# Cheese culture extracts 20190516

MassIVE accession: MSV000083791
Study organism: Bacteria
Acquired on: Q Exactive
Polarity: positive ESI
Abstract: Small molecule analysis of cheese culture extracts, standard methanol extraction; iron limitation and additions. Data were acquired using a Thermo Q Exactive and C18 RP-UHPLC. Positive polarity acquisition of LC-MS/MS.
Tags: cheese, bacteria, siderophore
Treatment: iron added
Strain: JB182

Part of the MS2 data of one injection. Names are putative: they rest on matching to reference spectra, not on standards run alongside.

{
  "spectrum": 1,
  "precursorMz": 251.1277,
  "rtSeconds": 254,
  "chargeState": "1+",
  "ions": {"71.0859": [26, "C5H11+"],"81.0701": [7, "C6H9+"],"95.0856": [6, "C7H11+"],"99.0805": [15, "C6H11O+"],"135.0441": [62, "C8H7O2+"],"149.0600": [25, "C9H9O2+"],"205.1225": [100, "C13H17O2+ loss of CH2O2"],"207.1382": [28, "C13H19O2+ loss of CO2"],"209.1175": [27, "C12H17O3+ loss of C2H2O"],"251.1279": [73, "C14H19O4+ precursor"]}
}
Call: Ion formula C14H19O4+; adduct and structure open.

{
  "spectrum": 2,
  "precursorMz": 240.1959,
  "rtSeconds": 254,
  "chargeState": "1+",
  "ions": {"67.0546": [3, "C5H7+"],"70.0655": [15, "C4H8N+"],"81.0701": [4, "C6H9+"],"95.0856": [4, "C7H11+"],"110.0965": 3,"116.0707": [16, "C5H10NO2+"],"124.1121": 12,"194.1904": [78, "C13H24N+ loss of CH2O2"],"205.0156": 3,"240.1960": [100, "C14H26NO2+ precursor"]}
}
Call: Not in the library, but it fragments like a known compound (CCC(C)C(NCC(C)CCC=C(C)C)C(=O)O) offset by -16.0313 = -CH4. Ion C14H26NO2+, neutral C14H25NO2. Treat the relationship as a lead only.

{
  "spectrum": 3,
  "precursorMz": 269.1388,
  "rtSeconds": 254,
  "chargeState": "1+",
  "ions": {"71.0859": [18, "C5H11+"],"83.0858": [10, "C6H11+"],"95.0492": [13, "C6H7O+"],"99.0803": [11, "C6H11O+"],"110.0716": 17,"135.0442": [39, "C8H7O2+"],"205.1225": [82, "C13H17O2+ loss of CH2O2 + H2O"],"207.1384": [33, "C13H19O2+ loss of CH2O3"],"209.1175": [35, "C12H17O3+ loss of C2H4O2"],"251.1281": [100, "C14H19O4+ loss of H2O"]}
}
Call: Ion formula C14H21O5+; adduct and structure open.

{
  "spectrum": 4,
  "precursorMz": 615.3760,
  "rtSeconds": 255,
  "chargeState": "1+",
  "ions": {"70.0655": [11, "C4H8N+"],"83.0856": 4,"97.1012": 3,"110.0714": [75, "C5H8N3+"],"301.1287": 4,"388.2947": 3,"406.3069": [100, "C23H40N3O3+"],"452.3119": [10, "C24H42N3O5+"],"597.3633": 3,"615.3754": [43, "C33H51N4O7+ precursor"]}
}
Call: C33H51N4O7+; most likely C33H50N4O7 as [M+H]+. No structure assigned.
Chance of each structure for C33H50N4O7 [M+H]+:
- O=C(O)CCCCCCCCCCCCCCCCC(=O)NC(Cc1cnc[nH]1)C(=O)NC(Cc1ccc(O)cc1)C(=O)O (in silico): 0.17
- none of these: 0.83

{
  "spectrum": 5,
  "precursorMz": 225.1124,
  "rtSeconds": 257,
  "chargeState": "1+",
  "ions": {"55.0184": [41, "C3H3O+"],"81.0701": [24, "C6H9+"],"83.0857": [30, "C6H11+"],"109.0285": [98, "C6H5O2+"],"111.0805": [100, "C7H11O+"],"119.0856": [22, "C9H11+"],"137.0962": [18, "C9H13O+ loss of C3H4O3"],"147.0805": [38, "C10H11O+ loss of C2H6O3"],"165.0911": [31, "C10H13O2+ loss of C2H4O2"],"207.1018": [22, "C12H15O3+ loss of H2O"]}
}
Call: Ion formula C12H17O4+; adduct and structure open.

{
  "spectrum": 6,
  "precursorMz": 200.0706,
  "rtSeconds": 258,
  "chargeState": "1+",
  "ions": {"103.0542": [5, "C8H7+ loss of C4H3NO2"],"105.0335": [5, "C7H5O+ loss of C5H5NO"],"131.0492": [19, "C9H7O+ loss of C3H3NO"],"133.0284": [8, "C8H5O2+ loss of C4H5N"],"145.0648": [4, "C10H9O+ loss of C2HNO"],"159.0442": [20, "C10H7O2+ loss of C2H3N"],"173.0598": [23, "C11H9O2+ loss of HCN"],"182.0602": [12, "C12H8NO+ loss of H2O"],"183.0680": 2,"200.0706": [100, "C12H10NO2+ precursor"]}
}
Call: Ion formula C12H10NO2+; adduct and structure open.

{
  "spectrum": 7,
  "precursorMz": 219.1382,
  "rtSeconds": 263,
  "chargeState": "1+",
  "ions": {"91.0542": [7, "C7H7+"],"105.0700": [7, "C8H9+"],"117.0699": [51, "C9H9+"],"131.0856": [32, "C10H11+ loss of C4H8O2"],"145.1013": [9, "C11H13+ loss of C3H6O2"],"159.1170": [100, "C12H15+ loss of C2H4O2"],"173.1326": [30, "C13H17+ loss of CH2O2"],"176.0959": 13,"201.1278": [10, "C14H17O+ loss of H2O"],"219.1383": [54, "C14H19O2+ precursor"]}
}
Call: Ion formula C14H19O2+; adduct and structure open.

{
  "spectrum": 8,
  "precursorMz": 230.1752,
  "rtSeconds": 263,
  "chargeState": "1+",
  "ions": {"70.0655": 35,"71.0689": 4,"71.0858": [16, "C5H11+"],"86.0966": [100, "C5H12N+"],"99.0806": [12, "C6H11O+"],"128.1436": 5,"132.1020": [50, "C6H14NO2+ loss of C6H10O"],"170.1542": 3,"184.0758": 4,"184.1702": [5, "C11H22NO+ loss of CH2O2"]}
}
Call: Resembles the [M+H]+ spectrum of Leu-C7:0 (CCCCCCC(=O)NC(CC(C)C)C(=O)O, m/z 244.1907); the precursor differs by -CH2. So [M+H]+ of C12H23NO3. Likely change: one CH2 fewer (demethylated form or lower homolog). Treat the relationship as a lead only.

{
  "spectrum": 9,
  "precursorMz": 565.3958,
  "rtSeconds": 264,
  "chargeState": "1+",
  "ions": {"70.0655": [22, "C4H8N+"],"83.0857": 4,"86.0965": [6, "C5H12N+"],"110.0714": [82, "C5H8N3+"],"116.0707": [11, "C5H10NO2+"],"251.1504": [6, "C12H19N4O2+"],"406.3070": [100, "C23H40N3O3+"],"452.3108": 14,"547.3875": [8, "C30H51N4O5+ loss of H2O"],"565.3968": [83, "C30H53N4O6+ precursor"]}
}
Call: C30H53N4O6+; most likely C30H52N4O6 as [M+H]+. No structure assigned.

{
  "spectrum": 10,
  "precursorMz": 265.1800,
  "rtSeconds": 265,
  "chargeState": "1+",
  "ions": {"81.0700": [8, "C6H9+"],"95.0855": [7, "C7H11+"],"107.0856": [8, "C8H11+"],"145.1012": [11, "C11H13+"],"149.0963": [9, "C10H13O+"],"201.1637": 10,"205.1589": [75, "C14H21O+ loss of C2H4O2"],"219.1746": [17, "C15H23O+ loss of CH2O2"],"247.1696": [37, "C16H23O2+ loss of H2O"],"265.1798": [100, "C16H25O3+ precursor"]}
}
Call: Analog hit: 2-(6-hydroxy-6-methyloctyl)-2H-furan-5-one | CCC(C)(O)CCCCCC1C=CC(=O)O1 | [M+H-H2O]+ | delta +56.0262 | +C3H4O. That gives C16H25O3+. The link is tentative.

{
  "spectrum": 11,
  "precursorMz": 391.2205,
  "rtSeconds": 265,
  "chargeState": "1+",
  "ions": {"123.0529": [5, "C4H8N2NaO+"],"149.0235": [6, "C8H5O3+"],"151.0480": [12, "C5H8N2NaO2+"],"152.0320": [10, "C5H7NNaO3+"],"169.0585": [8, "C5H10N2NaO3+"],"244.1674": [12, "C14H23NNaO+"],"263.1621": [13, "C14H24NaO3+"],"346.1997": [7, "C18H29NNaO4+ loss of CH3NO"],"374.1941": [13, "C19H29NNaO5+ loss of NH3"],"391.2206": [100, "C19H32N2NaO5+ precursor"]}
}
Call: C19H32N2NaO5+; most likely C19H32N2O5 as [M+Na]+. No structure assigned.

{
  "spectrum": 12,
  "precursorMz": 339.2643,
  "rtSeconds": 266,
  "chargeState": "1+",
  "ions": {"70.0656": [7, "C4H8N+"],"83.0859": [4, "C6H11+"],"84.0810": [7, "C5H10N+"],"97.0649": [6, "C6H9O+"],"99.0917": [11, "C5H11N2+"],"126.0914": [13, "C7H12NO+"],"147.1172": [5, "C11H15+"],"277.2165": [14, "C18H29O2+ loss of CH6N2O"],"321.2549": [9, "C19H33N2O2+ loss of H2O"],"339.2646": [100, "C19H35N2O3+ precursor"]}
}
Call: Best ion formula, uncertain: C19H35N2O3+.

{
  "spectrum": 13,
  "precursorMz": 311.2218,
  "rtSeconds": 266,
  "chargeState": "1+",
  "ions": {"67.0546": [39, "C5H7+"],"69.0703": [50, "C5H9+"],"81.0701": [54, "C6H9+"],"93.0700": [43, "C7H9+"],"95.0856": [49, "C7H11+"],"107.0856": [54, "C8H11+"],"119.0856": [54, "C9H11+"],"125.0962": [45, "C8H13O+"],"275.2008": [100, "C18H27O2+ loss of 2 H2O"],"293.2112": [64, "C18H29O3+ loss of H2O"]}
}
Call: Ion formula C18H31O4+; adduct and structure open.

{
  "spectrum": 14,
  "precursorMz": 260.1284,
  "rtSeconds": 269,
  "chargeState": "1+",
  "ions": {"82.0653": 3,"93.0700": [4, "C7H9+"],"105.0336": [22, "C7H5O+"],"124.0758": [100, "C7H10NO+"],"137.0598": [15, "C8H9O2+"],"216.1386": [32, "C14H18NO+ loss of CO2"],"260.1287": [12, "C15H18NO3+ precursor"]}
}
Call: Ion formula C15H18NO3+; adduct and structure open.

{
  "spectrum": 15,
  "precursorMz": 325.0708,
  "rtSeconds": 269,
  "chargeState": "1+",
  "ions": {"130.0500": 2,"237.0551": [4, "C15H9O3+ loss of C3H4O3"],"249.0548": [5, "C16H9O3+ loss of C2H4O3"],"264.0419": 2,"265.0498": [22, "C16H9O4+ loss of C2H4O2"],"279.0654": [10, "C17H11O4+ loss of CH2O2"],"293.0449": 3,"307.0604": [100, "C18H11O5+ loss of H2O"],"325.0707": [12, "C18H13O6+ precursor"]}
}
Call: Ion formula C18H13O6+; adduct and structure open.

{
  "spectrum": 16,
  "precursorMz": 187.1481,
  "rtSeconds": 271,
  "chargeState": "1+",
  "ions": {"105.0702": [7, "C8H9+ loss of C6H10"],"116.0709": 6,"117.0700": [13, "C9H9+ loss of C5H10"],"118.0653": 5,"119.0854": [4, "C9H11+ loss of C5H8"],"131.0856": [27, "C10H11+ loss of C4H8"],"145.1013": [32, "C11H13+ loss of C3H6"],"146.0603": 6,"159.1171": [12, "C12H15+ loss of C2H4"],"187.1483": [100, "C14H19+ precursor"]}
}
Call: Ion formula C14H19+; adduct and structure open.

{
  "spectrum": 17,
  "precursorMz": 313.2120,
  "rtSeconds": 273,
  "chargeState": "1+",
  "ions": {"83.0606": [12, "C4H7N2+"],"83.0857": [12, "C6H11+"],"84.0445": [30, "C4H6NO+"],"101.0710": [16, "C4H9N2O+"],"129.0659": [34, "C5H9N2O2+"],"130.0500": [100, "C5H8NO3+"],"147.0765": [45, "C5H11N2O3+"],"149.1326": [13, "C11H17+"],"167.1431": [25, "C11H19O+"],"313.2123": [15, "C16H29N2O4+ precursor"]}
}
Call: Ion formula C16H29N2O4+; adduct and structure open.

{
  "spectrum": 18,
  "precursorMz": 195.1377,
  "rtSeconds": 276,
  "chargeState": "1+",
  "ions": {"67.0546": [23, "C5H7+"],"79.0545": [29, "C6H7+"],"81.0701": [39, "C6H9+"],"93.0700": [64, "C7H9+"],"95.0856": [30, "C7H11+"],"107.0856": [29, "C8H11+ loss of C4H8O2"],"135.1169": [100, "C10H15+ loss of C2H4O2"],"149.1328": [21, "C11H17+ loss of CH2O2"],"177.1276": [34, "C12H17O+ loss of H2O"],"195.1383": [47, "C12H19O2+ precursor"]}
}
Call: Putatively Dihydrojasmonic Acid (C12H20O3, [M+H-H2O]+): C1(CCCCC)C(=O)CCC1CC(=O)O

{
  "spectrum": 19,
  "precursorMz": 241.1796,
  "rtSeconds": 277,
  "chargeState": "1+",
  "ions": {"69.0703": [79, "C5H9+"],"93.0700": [75, "C7H9+"],"95.0856": [74, "C7H11+"],"113.0598": 69,"113.0962": 89,"121.1013": [100, "C9H13+"],"163.1483": [70, "C12H19+ loss of C2H6O3"],"177.1640": [67, "C13H21+ loss of CH2O2 + H2O"],"205.1590": [75, "C14H21O+ loss of 2 H2O"],"223.1695": [90, "C14H23O2+ loss of H2O"]}
}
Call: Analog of 2-(7-hydroxy-6-methyloctyl)-2H-furan-5-one (CC(O)C(C)CCCCCC1C=CC(=O)O1); mass difference +14.0157, +CH2. So [M+H]+ of C14H24O3. Treat the relationship as a lead only.

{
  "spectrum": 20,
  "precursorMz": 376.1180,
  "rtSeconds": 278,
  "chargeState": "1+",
  "ions": {"158.0602": [17, "C10H8NO+"],"185.0598": [17, "C12H9O2+"],"213.0547": [46, "C13H9O3+"],"274.1229": [39, "C19H16NO+"],"284.1072": [46, "C20H14NO+ loss of C2H4O4"],"302.1179": [79, "C20H16NO2+ loss of C2H2O3"],"312.1022": [31, "C21H14NO2+ loss of CH2O2 + H2O"],"330.1127": [100, "C21H16NO3+ loss of CH2O2"],"358.1077": [99, "C22H16NO4+ loss of H2O"],"376.1183": [36, "C22H18NO5+ precursor"]}
}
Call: Ion formula C22H18NO5+; adduct and structure open.
